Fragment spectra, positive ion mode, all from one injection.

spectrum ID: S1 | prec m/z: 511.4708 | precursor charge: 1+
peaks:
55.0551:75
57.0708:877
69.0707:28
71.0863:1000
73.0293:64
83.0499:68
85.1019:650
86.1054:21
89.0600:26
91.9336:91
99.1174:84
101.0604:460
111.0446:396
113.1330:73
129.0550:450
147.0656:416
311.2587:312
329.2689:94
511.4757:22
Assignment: Ion formula C32H63O4+; adduct and structure open. Likely class: Fatty Acyls. Retention 13.3 min.

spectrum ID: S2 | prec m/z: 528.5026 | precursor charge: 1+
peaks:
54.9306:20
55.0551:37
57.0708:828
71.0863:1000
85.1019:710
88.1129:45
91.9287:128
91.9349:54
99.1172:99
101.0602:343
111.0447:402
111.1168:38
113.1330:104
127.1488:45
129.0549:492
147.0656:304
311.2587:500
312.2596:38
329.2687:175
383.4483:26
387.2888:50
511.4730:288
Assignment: Ion C32H66NO4+, likely [M+NH4]+ of C32H62O4; structure open. Likely class: Fatty Acyls. Retention 13.3 min.
Candidates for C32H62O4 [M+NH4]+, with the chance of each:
- bis(11-methyldodecyl) hexanedioate, CC(C)CCCCCCCCCCOC(=O)CCCCC(=O)OCCCCCCCCCCC(C)C: 0.23
- ditridecyl hexanedioate, CCCCCCCCCCCCCOC(=O)CCCCC(=O)OCCCCCCCCCCCCC: 0.06
- bis(3-butylnonyl) hexanedioate, CCCCCCC(CCCC)CCOC(=O)CCCCC(=O)OCCC(CCCC)CCCCCC: 0.05
- none of these: 0.66

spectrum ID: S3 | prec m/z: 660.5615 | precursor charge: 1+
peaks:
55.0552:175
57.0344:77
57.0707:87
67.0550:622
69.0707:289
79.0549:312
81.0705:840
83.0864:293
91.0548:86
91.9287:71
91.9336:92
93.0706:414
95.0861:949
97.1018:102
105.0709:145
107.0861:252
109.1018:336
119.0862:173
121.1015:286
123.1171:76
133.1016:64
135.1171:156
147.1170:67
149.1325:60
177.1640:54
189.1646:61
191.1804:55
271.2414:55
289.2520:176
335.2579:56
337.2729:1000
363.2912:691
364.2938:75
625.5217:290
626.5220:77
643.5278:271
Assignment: Ion C41H74NO5+, likely [M+NH4]+ of C41H70O5; structure open. Likely class: Glycerolipids. Retention 13.3 min.

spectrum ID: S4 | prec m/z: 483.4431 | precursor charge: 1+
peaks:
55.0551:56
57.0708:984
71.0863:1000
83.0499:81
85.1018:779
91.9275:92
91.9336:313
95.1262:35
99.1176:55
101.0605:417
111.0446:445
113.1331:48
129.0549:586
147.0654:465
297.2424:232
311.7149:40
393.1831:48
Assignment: Ion C30H59O4+, likely [M+H]+ of C30H58O4; structure open. Likely class: Fatty Acyls. Retention 13.3 min.
Candidates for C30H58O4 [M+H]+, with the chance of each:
- bis(10-methylundecyl) hexanedioate, CC(C)CCCCCCCCCOC(=O)CCCCC(=O)OCCCCCCCCCC(C)C: 0.24
- didodecyl hexanedioate, CCCCCCCCCCCCOC(=O)CCCCC(=O)OCCCCCCCCCCCC: 0.09
- bis(2-ethyldecyl) hexanedioate, CCCCCCCCC(CC)COC(=O)CCCCC(=O)OCC(CC)CCCCCCCC: 0.05
- bis(2-butyloctyl) hexanedioate, CCCCCCC(CCCC)COC(=O)CCCCC(=O)OCC(CCCC)CCCCCC: 0.04
- none of these: 0.58

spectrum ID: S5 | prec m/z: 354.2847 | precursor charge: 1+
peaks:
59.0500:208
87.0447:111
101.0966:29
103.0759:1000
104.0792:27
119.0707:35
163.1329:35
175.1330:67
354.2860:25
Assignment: Ion C17H40NO6+, likely [M+NH4]+ of C17H36O6; structure open. Likely class: Organooxygen compounds. Retention 13.3 min.
Candidates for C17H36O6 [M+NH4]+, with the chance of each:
- CCCCOCCOCCOCOCCOCCOCCCC: 0.42
- none of these: 0.58

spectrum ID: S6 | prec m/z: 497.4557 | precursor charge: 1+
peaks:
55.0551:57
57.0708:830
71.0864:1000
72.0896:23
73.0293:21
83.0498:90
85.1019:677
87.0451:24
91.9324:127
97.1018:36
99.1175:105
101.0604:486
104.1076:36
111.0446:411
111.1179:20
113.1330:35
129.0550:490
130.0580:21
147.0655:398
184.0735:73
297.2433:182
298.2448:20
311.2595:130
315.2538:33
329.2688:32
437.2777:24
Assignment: Ion formula C31H61O4+; adduct and structure open. Likely class: Fatty Acyls. Retention 13.4 min.

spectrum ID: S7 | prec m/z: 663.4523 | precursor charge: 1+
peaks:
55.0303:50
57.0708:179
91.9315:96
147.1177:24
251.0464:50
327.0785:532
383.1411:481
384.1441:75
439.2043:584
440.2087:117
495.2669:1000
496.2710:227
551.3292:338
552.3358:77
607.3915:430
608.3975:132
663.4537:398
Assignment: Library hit: Tris(2,4-di-tert-butylphenyl)phosphate; C42H63O4P; [M+H]+; c1(C(C)(C)C)cc(C(C)(C)C)ccc1OP(=O)(Oc1ccc(C(C)(C)C)cc1C(C)(C)C)Oc1ccc(C(C)(C)C)cc1C(C)(C)C. Compound class: Organic acids and derivatives > Organic phosphoric acids and derivatives. Retention 13.4 min.

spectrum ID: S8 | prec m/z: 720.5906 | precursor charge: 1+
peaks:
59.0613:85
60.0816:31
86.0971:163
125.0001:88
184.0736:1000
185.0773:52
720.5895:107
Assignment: Lipid: PC O-32:0 (C40H82NO7P, [M+H]+). Retention 13.4 min.

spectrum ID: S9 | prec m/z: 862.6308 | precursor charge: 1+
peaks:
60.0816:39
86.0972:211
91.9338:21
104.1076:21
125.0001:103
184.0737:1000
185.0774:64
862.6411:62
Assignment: [M+H]+ of PC 42:6, C50H88NO8P (rule-based lipid annotation). Retention 13.4 min.

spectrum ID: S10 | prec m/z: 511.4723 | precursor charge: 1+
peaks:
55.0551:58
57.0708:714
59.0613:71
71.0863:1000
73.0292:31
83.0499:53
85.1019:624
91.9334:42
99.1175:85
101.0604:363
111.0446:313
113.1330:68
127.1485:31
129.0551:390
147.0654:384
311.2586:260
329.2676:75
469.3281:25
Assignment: Ion formula C32H63O4+; adduct and structure open. Likely class: Fatty Acyls. Retention 13.4 min.

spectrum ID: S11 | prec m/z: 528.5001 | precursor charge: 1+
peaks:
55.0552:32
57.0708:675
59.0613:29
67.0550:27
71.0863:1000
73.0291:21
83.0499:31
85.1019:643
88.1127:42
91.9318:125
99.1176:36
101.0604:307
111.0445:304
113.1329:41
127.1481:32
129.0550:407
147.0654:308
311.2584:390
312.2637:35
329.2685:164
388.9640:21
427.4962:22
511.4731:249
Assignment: Ion C32H66NO4+, likely [M+NH4]+ of C32H62O4; structure open. Likely class: Fatty Acyls. Retention 13.4 min.
Candidates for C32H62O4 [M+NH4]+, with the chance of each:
- bis(11-methyldodecyl) hexanedioate, CC(C)CCCCCCCCCCOC(=O)CCCCC(=O)OCCCCCCCCCCC(C)C: 0.23
- ditridecyl hexanedioate, CCCCCCCCCCCCCOC(=O)CCCCC(=O)OCCCCCCCCCCCCC: 0.06
- bis(3-butylnonyl) hexanedioate, CCCCCCC(CCCC)CCOC(=O)CCCCC(=O)OCCC(CCCC)CCCCCC: 0.05
- none of these: 0.66

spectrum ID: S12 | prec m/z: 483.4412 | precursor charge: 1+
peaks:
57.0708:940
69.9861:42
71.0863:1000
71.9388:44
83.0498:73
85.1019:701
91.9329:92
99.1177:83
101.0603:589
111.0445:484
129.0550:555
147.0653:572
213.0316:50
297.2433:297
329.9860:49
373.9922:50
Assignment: Ion C30H59O4+, likely [M+H]+ of C30H58O4; structure open. Likely class: Fatty Acyls. Retention 13.5 min.
Candidates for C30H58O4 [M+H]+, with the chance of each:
- bis(10-methylundecyl) hexanedioate, CC(C)CCCCCCCCCOC(=O)CCCCC(=O)OCCCCCCCCCC(C)C: 0.24
- didodecyl hexanedioate, CCCCCCCCCCCCOC(=O)CCCCC(=O)OCCCCCCCCCCCC: 0.09
- bis(2-ethyldecyl) hexanedioate, CCCCCCCCC(CC)COC(=O)CCCCC(=O)OCC(CC)CCCCCCCC: 0.05
- bis(2-butyloctyl) hexanedioate, CCCCCCC(CCCC)COC(=O)CCCCC(=O)OCC(CCCC)CCCCCC: 0.04
- none of these: 0.58

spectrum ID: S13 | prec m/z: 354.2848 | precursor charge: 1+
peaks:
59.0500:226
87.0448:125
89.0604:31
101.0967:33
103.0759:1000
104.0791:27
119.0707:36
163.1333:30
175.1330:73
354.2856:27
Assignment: Ion C17H40NO6+, likely [M+NH4]+ of C17H36O6; structure open. Likely class: Organooxygen compounds. Retention 13.5 min.
Candidates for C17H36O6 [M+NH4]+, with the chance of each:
- CCCCOCCOCCOCOCCOCCOCCCC: 0.42
- none of these: 0.58

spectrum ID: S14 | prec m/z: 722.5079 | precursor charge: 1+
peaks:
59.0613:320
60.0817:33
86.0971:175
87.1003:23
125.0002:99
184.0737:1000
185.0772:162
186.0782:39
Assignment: Precursor ion composition C41H73NO7P+; no structure assigned. Retention 13.5 min.

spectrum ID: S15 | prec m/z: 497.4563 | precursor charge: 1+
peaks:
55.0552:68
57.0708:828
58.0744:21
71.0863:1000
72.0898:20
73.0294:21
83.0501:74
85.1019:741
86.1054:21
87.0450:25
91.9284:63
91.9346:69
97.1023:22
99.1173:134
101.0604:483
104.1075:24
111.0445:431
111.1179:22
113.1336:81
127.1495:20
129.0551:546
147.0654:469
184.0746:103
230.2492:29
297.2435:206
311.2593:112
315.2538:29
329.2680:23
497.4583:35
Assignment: Ion formula C31H61O4+; adduct and structure open. Likely class: Fatty Acyls. Retention 13.5 min.

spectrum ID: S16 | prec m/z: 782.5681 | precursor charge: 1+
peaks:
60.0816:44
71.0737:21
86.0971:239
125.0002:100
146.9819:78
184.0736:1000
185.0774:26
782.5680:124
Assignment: Ion formula C42H82NNaO8P+; adduct and structure open. Likely class: Glycerophospholipids. Retention 13.5 min.

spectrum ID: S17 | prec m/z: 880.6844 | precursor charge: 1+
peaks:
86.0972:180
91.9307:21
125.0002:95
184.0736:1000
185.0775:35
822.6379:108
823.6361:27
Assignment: Level 4: C51H95NO8P+. Retention 13.5 min.

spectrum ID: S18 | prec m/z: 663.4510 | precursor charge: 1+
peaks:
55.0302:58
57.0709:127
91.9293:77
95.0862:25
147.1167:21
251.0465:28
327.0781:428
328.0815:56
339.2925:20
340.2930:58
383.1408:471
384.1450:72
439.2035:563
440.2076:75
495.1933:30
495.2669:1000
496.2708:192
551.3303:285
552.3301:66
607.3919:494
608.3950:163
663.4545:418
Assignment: C42H63O4P, [M+H]+: Tris(2,4-di-tert-butylphenyl)phosphate or an isomer (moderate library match). CC(C)(C)c1ccc(OP(=O)(Oc2ccc(C(C)(C)C)cc2C(C)(C)C)Oc2ccc(C(C)(C)C)cc2C(C)(C)C)c(C(C)(C)C)c1. Class: Organic acids and derivatives > Organic phosphoric acids and derivatives. Retention 13.5 min.

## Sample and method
Organism or sample type: Homo sapiens
Acquired on: Q-Exactive
Preparation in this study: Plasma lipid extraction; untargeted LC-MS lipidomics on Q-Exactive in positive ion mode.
Clinical group: early-stage lung cancer
Material: plasma
Method: positive mode LC-MS, Q-Exactive
Project: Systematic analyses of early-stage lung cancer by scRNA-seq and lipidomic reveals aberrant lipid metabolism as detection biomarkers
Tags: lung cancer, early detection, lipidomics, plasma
